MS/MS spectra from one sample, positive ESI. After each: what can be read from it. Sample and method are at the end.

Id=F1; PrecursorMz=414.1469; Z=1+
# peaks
mz 73.046 intens 6
mz 91.057 intens 10 C4H11S+
mz 107.966 intens 2
mz 172.096 intens 6 C8H14NO3+
mz 221.106 intens 100 C15H13N2+
mz 221.131 intens 2
mz 247.122 intens 12
mz 269.073 intens 13 C15H13N2OS+
mz 302.142 intens 2
mz 328.764 intens 1
mz 344.975 intens 12
mz 366.122 intens 3
mz 366.180 intens 28
mz 414.147 intens 25 C21H24N3O4S+ precursor
Ion C21H24N3O4S+, likely [M+H]+ of C21H23N3O4S; structure open. Likely class: Benzothiazepines. Estimated probability 0.96. Eluted at 672 s.
Chance of each structure for C21H23N3O4S [M+H]+: O=C(O)COCCN1CCN(C2=Nc3ccccc3S(=O)c3ccccc32)CC1 (in silico): 0.20; none of these: 0.80

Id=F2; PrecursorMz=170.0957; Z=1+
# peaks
mz 65.038 intens 5 C5H5+
mz 70.065 intens 5 C4H8N+
mz 82.064 intens 4 C5H8N+ (C7H4 lost)
mz 92.049 intens 41 C6H6N+ (C6H6 lost)
mz 93.056 intens 76 C6H7N+•
mz 95.049 intens 3
mz 96.080 intens 6
mz 97.051 intens 4
mz 105.942 intens 5
mz 110.059 intens 4
mz 124.075 intens 8
mz 142.085 intens 4
mz 153.069 intens 5 C12H9+ (NH3 lost)
mz 170.095 intens 100 C12H12N+ precursor
Composition C12H12N+; not identified further. Likely class: Benzene and substituted derivatives. Estimated probability 1.00. Eluted at 674 s.

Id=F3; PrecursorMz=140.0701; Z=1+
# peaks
mz 53.038 intens 11 C4H5+ (C3H5NO2 lost)
mz 56.049 intens 10 C3H6N+ (C4H4O2 lost)
mz 56.964 intens 10
mz 67.054 intens 22 C5H7+ (C2H3NO2 lost)
mz 68.049 intens 15 C4H6N+ (C3H4O2 lost)
mz 80.049 intens 28 C5H6N+ (C2H4O2 lost)
mz 94.064 intens 100 C6H8N+ (CH2O2 lost)
mz 108.043 intens 34 C6H6NO+ (CH4O lost)
mz 112.039 intens 9 C5H6NO2+ (C2H4 lost)
mz 112.075 intens 16 C6H10NO+ (CO lost)
mz 122.059 intens 30 C7H8NO+ (H2O lost)
mz 126.054 intens 12 C6H8NO2+ (CH2 lost)
mz 138.054 intens 15
mz 140.069 intens 43 C7H10NO2+ precursor
Composition C7H10NO2+; not identified further. Estimated probability 1.00. Eluted at 664 s.
Chance of each structure: deferiprone, Cc1c(O)c(=O)ccn1C as [M+H]+: 0.07; 5-(hydroxymethyl)-1-methylpyrrole-2-carbaldehyde, Cn1c(C=O)ccc1CO as [M+H]+: 0.06; 1,4-dimethylpyridin-1-ium-2,3-diol, Cc1cc[n+](C)c(O)c1O as [M+H]+: 0.03; none of these: 0.84

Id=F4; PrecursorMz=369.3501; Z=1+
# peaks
mz 57.069 intens 25 C4H9+
mz 69.069 intens 24 C5H9+
mz 81.069 intens 40 C6H9+
mz 83.085 intens 28 C6H11+
mz 95.085 intens 62 C7H11+
mz 107.085 intens 27 C8H11+
mz 109.100 intens 50 C8H13+
mz 123.116 intens 23 C9H15+
mz 133.100 intens 22 C10H13+
mz 135.116 intens 45 C10H15+
mz 147.116 intens 76 C11H15+
mz 161.131 intens 55 C12H17+
mz 175.147 intens 26 C13H19+
mz 369.350 intens 100 C27H45+ precursor
Composition C27H45+; not identified further. Likely class: Steroids and steroid derivatives. Estimated probability 1.00. Eluted at 676 s.

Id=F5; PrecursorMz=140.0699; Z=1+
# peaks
mz 53.038 intens 10 C4H5+ (C3H5NO2 lost)
mz 67.054 intens 18 C5H7+ (C2H3NO2 lost)
mz 68.049 intens 10 C4H6N+ (C3H4O2 lost)
mz 70.065 intens 10 C4H8N+ (C3H2O2 lost)
mz 80.049 intens 19 C5H6N+ (C2H4O2 lost)
mz 94.064 intens 100 C6H8N+ (CH2O2 lost)
mz 96.043 intens 12 C5H6NO+ (C2H4O lost)
mz 108.043 intens 26 C6H6NO+ (CH4O lost)
mz 110.059 intens 8 C6H8NO+ (CH2O lost)
mz 112.075 intens 16 C6H10NO+ (CO lost)
mz 122.059 intens 27 C7H8NO+ (H2O lost)
mz 126.054 intens 14 C6H8NO2+ (CH2 lost)
mz 138.054 intens 14
mz 140.069 intens 35 C7H10NO2+ precursor
Composition C7H10NO2+; not identified further. Estimated probability 1.00. Eluted at 675 s.
Chance of each structure: deferiprone, Cc1c(O)c(=O)ccn1C as [M+H]+: 0.07; 5-(hydroxymethyl)-1-methylpyrrole-2-carbaldehyde, Cn1c(C=O)ccc1CO as [M+H]+: 0.06; 1,4-dimethylpyridin-1-ium-2,3-diol, Cc1cc[n+](C)c(O)c1O as [M+H]+: 0.03; none of these: 0.84

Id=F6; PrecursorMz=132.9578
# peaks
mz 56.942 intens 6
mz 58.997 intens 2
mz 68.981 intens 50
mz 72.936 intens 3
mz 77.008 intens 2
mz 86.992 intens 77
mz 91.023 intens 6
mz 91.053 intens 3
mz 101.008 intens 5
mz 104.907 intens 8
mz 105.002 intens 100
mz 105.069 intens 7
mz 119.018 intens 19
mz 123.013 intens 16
Not annotated. Eluted at 664 s.

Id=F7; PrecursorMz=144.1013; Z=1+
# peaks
mz 55.054 intens 20 C4H7+ (C3H7NO2 lost)
mz 56.049 intens 47 C3H6N+ (C4H8O2 lost)
mz 69.069 intens 51 C5H9+ (C2H5NO2 lost)
mz 70.064 intens 65 C4H8N+ (C3H6O2 lost)
mz 84.044 intens 34 C4H6NO+ (C3H8O lost)
mz 84.080 intens 17 C5H10N+ (C2H4O2 lost)
mz 88.038 intens 40 C3H6NO2+ (C4H8 lost)
mz 96.043 intens 17 C5H6NO+ (C2H8O lost)
mz 98.059 intens 100 C5H8NO+ (C2H6O lost)
mz 98.096 intens 65 C6H12N+ (CH2O2 lost)
mz 115.053 intens 20
mz 126.054 intens 15
mz 129.995 intens 22
mz 144.101 intens 22 C7H14NO2+ precursor
Composition C7H14NO2+; not identified further. Estimated probability 0.99. Eluted at 674 s.

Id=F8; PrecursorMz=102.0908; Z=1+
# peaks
mz 55.054 intens 25 C4H7+ (CH5NO lost)
mz 56.049 intens 100 C3H6N+ (C2H6O lost)
mz 56.964 intens 45
mz 57.033 intens 9 C3H5O+ (C2H7N lost)
mz 58.065 intens 33 C3H8N+ (C2H4O lost)
mz 59.072 intens 17
mz 60.044 intens 19 C2H6NO+ (C3H6 lost)
mz 60.080 intens 11 C3H10N+ (C2H2O lost)
mz 71.951 intens 29
mz 72.080 intens 16 C4H10N+ (CH2O lost)
mz 74.059 intens 11 C3H8NO+ (C2H4 lost)
mz 85.028 intens 23
mz 87.067 intens 15
mz 102.090 intens 26 C5H12NO+ precursor
Composition C5H12NO+; not identified further. Estimated probability 1.00. Eluted at 678 s.

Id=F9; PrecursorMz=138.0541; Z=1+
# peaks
mz 56.049 intens 16 C3H6N+ (C4H2O2 lost)
mz 65.038 intens 21 C5H5+ (C2H3NO2 lost)
mz 67.054 intens 12 C5H7+ (C2HNO2 lost)
mz 69.044 intens 15
mz 80.049 intens 17 C5H6N+ (C2H2O2 lost)
mz 82.064 intens 25 C5H8N+ (C2O2 lost)
mz 92.049 intens 14 C6H6N+ (CH2O2 lost)
mz 94.028 intens 51 C5H4NO+ (C2H4O lost)
mz 94.064 intens 23 C6H8N+ (CO2 lost)
mz 96.043 intens 30 C5H6NO+ (C2H2O lost)
mz 110.059 intens 61 C6H8NO+ (CO lost)
mz 110.070 intens 13
mz 120.044 intens 25 C7H6NO+ (H2O lost)
mz 138.054 intens 100 C7H8NO2+ precursor
Composition C7H8NO2+; not identified further. Estimated probability 0.99. Eluted at 666 s.

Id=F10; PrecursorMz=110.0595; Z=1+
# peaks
mz 53.038 intens 4 C4H5+ (C2H3NO lost)
mz 54.033 intens 4 C3H4N+ (C3H4O lost)
mz 55.054 intens 9 C4H7+ (C2HNO lost)
mz 56.049 intens 4 C3H6N+ (C3H2O lost)
mz 65.038 intens 18 C5H5+ (CH3NO lost)
mz 67.041 intens 23
mz 67.054 intens 4 C5H7+ (HNCO lost)
mz 80.049 intens 8 C5H6N+ (CH2O lost)
mz 82.040 intens 4
mz 82.064 intens 31 C5H8N+ (CO lost)
mz 92.048 intens 9 C6H6N+ (H2O lost)
mz 95.036 intens 4 C5H5NO+•
mz 96.043 intens 8 C5H6NO+ (CH2 lost)
mz 110.059 intens 100 C6H8NO+ precursor
Ion C6H8NO+, likely [M+H]+ of C6H7NO; structure open. Estimated probability 0.75. Eluted at 671 s.

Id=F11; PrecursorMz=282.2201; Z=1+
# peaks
mz 55.054 intens 2 C4H7+
mz 57.069 intens 4 C4H9+
mz 69.069 intens 2 C5H9+
mz 83.084 intens 2 C6H11+
mz 84.959 intens 19
mz 97.872 intens 2
mz 134.095 intens 29 C9H12N+
mz 211.134 intens 5 C15H17N+•
mz 249.916 intens 3
mz 253.951 intens 2
mz 267.925 intens 6
mz 268.974 intens 5
mz 282.220 intens 100 C20H28N+ precursor
Composition C20H28N+; not identified further. Estimated probability 0.98. Eluted at 666 s.
Chance of each structure for C20H27N [M+H]+: N-phenyl-4-(2,4,4-trimethylpentan-2-yl)aniline, CC(C)(C)CC(C)(C)c1ccc(Nc2ccccc2)cc1: 0.14; DBDPA, CC(C)(C)c1ccc(Nc2ccc(C(C)(C)C)cc2)cc1: 0.04; none of these: 0.82

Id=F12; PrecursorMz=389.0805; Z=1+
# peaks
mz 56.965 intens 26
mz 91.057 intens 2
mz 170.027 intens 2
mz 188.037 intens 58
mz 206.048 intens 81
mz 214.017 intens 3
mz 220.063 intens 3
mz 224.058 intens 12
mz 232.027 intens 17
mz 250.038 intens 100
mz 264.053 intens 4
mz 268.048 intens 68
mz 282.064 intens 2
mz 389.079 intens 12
Unknown. Eluted at 669 s.

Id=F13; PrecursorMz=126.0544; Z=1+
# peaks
mz 53.038 intens 22 C4H5+ (C2H3NO2 lost)
mz 55.054 intens 12 C4H7+ (C2HNO2 lost)
mz 56.049 intens 15 C3H6N+ (C3H2O2 lost)
mz 56.964 intens 9
mz 61.927 intens 8
mz 68.049 intens 8 C4H6N+ (C2H2O2 lost)
mz 70.065 intens 19 C4H8N+ (C2O2 lost)
mz 80.049 intens 100 C5H6N+ (CH2O2 lost)
mz 81.033 intens 10 C5H5O+ (CH3NO lost)
mz 83.072 intens 13
mz 84.044 intens 16 C4H6NO+ (C2H2O lost)
mz 98.059 intens 12 C5H8NO+ (CO lost)
mz 108.044 intens 33 C6H6NO+ (H2O lost)
mz 126.054 intens 71 C6H8NO2+ precursor
Composition C6H8NO2+; not identified further. Estimated probability 1.00. Eluted at 674 s.

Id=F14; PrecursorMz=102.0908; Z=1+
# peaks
mz 55.054 intens 22 C4H7+ (CH5NO lost)
mz 56.049 intens 100 C3H6N+ (C2H6O lost)
mz 56.964 intens 48
mz 57.033 intens 10 C3H5O+ (C2H7N lost)
mz 58.065 intens 34 C3H8N+ (C2H4O lost)
mz 59.072 intens 19
mz 60.044 intens 20 C2H6NO+ (C3H6 lost)
mz 60.080 intens 10 C3H10N+ (C2H2O lost)
mz 71.951 intens 34
mz 72.080 intens 16 C4H10N+ (CH2O lost)
mz 74.059 intens 13 C3H8NO+ (C2H4 lost)
mz 85.028 intens 22
mz 87.067 intens 15
mz 102.090 intens 29 C5H12NO+ precursor
Composition C5H12NO+; not identified further. Estimated probability 1.00. Eluted at 665 s.

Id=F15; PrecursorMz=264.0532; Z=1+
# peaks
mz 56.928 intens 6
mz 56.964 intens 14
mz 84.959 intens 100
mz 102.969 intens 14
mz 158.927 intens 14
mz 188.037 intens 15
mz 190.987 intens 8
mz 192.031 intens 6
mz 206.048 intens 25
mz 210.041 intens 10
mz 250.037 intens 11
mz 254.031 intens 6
Unassigned. Eluted at 671 s.

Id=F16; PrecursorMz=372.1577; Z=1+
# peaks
mz 73.046 intens 13
mz 91.057 intens 19
mz 107.052 intens 5
mz 148.050 intens 35 C7H6N3O+
mz 148.086 intens 6 C8H10N3+
mz 176.081 intens 100 C9H10N3O+
mz 221.106 intens 27 C15H13N2+
mz 223.113 intens 7
mz 285.008 intens 5
mz 286.009 intens 10
mz 322.156 intens 9
mz 324.160 intens 7
mz 359.029 intens 13
mz 372.158 intens 36 C19H23ClN5O+ precursor
Best structure, with high confidence: Trazodone, O=c1n(CCCN2CCN(c3cccc(Cl)c3)CC2)nc2ccccn12 (C19H22ClN5O, [M+H]+). Estimated probability 0.90. Eluted at 673 s.
Chance of each structure for C19H22ClN5O [M+H]+: Trazodone, O=c1n(CCCN2CCN(c3cccc(Cl)c3)CC2)nc2ccccn12: 0.90; none of these: 0.10

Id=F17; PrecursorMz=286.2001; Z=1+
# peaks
mz 55.054 intens 3
mz 60.080 intens 9 C3H10N+
mz 61.084 intens 3
mz 85.028 intens 100 C4H5O2+
mz 86.031 intens 34
mz 97.100 intens 3
mz 98.104 intens 2
mz 144.101 intens 2
mz 145.104 intens 2
mz 189.042 intens 3
mz 227.126 intens 2
mz 228.130 intens 6
mz 241.073 intens 3
mz 259.083 intens 2
acylcarnitine; CAR 8:1; C15H27NO4; [M+H]+. Eluted at 671 s.

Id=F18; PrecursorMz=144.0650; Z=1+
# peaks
mz 55.054 intens 21 C4H7+ (C2H3NO3 lost)
mz 56.049 intens 46 C3H6N+ (C3H4O3 lost)
mz 69.069 intens 58 C5H9+ (CHNO3 lost)
mz 70.065 intens 74 C4H8N+ (C2H2O3 lost)
mz 84.044 intens 34 C4H6NO+ (C2H4O2 lost)
mz 84.080 intens 18
mz 86.096 intens 17
mz 88.039 intens 67 C3H6NO2+ (C3H4O lost)
mz 98.059 intens 100 C5H8NO+ (CH2O2 lost)
mz 98.096 intens 84
mz 116.106 intens 16
mz 126.054 intens 21 C6H8NO2+ (H2O lost)
mz 129.995 intens 27
mz 144.065 intens 41 C6H10NO3+ precursor
Composition C6H10NO3+; not identified further. Estimated probability 0.98. Eluted at 672 s.

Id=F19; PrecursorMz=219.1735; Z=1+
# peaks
mz 56.964 intens 18
mz 67.054 intens 11 C5H7+
mz 79.054 intens 10 C6H7+
mz 84.959 intens 19
mz 93.069 intens 10 C7H9+
mz 95.048 intens 11 C6H7O+
mz 107.085 intens 11 C8H11+
mz 119.085 intens 10 C9H11+
mz 121.100 intens 16 C9H13+ (C6H10O lost)
mz 158.926 intens 8
mz 175.001 intens 9
mz 203.142 intens 48 C14H19O+ (CH4 lost)
mz 205.011 intens 10
mz 219.173 intens 100 C15H23O+ precursor
Composition C15H23O+; not identified further. Estimated probability 1.00. Eluted at 674 s.
Chance of each structure for C15H24O2 [M+H-H2O]+: 3,5-Di-tert-butyl-4-hydroxybenzyl alcohol, CC(C)(C)c1cc(CO)cc(C(C)(C)C)c1O: 0.28; none of these: 0.72

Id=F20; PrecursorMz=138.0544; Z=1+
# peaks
mz 56.049 intens 15 C3H6N+ (C4H2O2 lost)
mz 65.038 intens 19 C5H5+ (C2H3NO2 lost)
mz 69.044 intens 11
mz 80.049 intens 20 C5H6N+ (C2H2O2 lost)
mz 82.064 intens 18 C5H8N+ (C2O2 lost)
mz 83.060 intens 16
mz 92.049 intens 19 C6H6N+ (CH2O2 lost)
mz 94.028 intens 51 C5H4NO+ (C2H4O lost)
mz 94.064 intens 20 C6H8N+ (CO2 lost)
mz 96.043 intens 32 C5H6NO+ (C2H2O lost)
mz 110.059 intens 56 C6H8NO+ (CO lost)
mz 110.070 intens 15
mz 120.043 intens 25 C7H6NO+ (H2O lost)
mz 138.054 intens 100 C7H8NO2+ precursor
Composition C7H8NO2+; not identified further. Estimated probability 0.99. Eluted at 678 s.

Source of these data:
Species: Homo sapiens
MS platform: Orbitrap Fusion Lumos
Material: plasma (NIST SRM 1950)
Extract: cold ethanol protein precipitation
Method: C18 HSS T3, positive mode
Data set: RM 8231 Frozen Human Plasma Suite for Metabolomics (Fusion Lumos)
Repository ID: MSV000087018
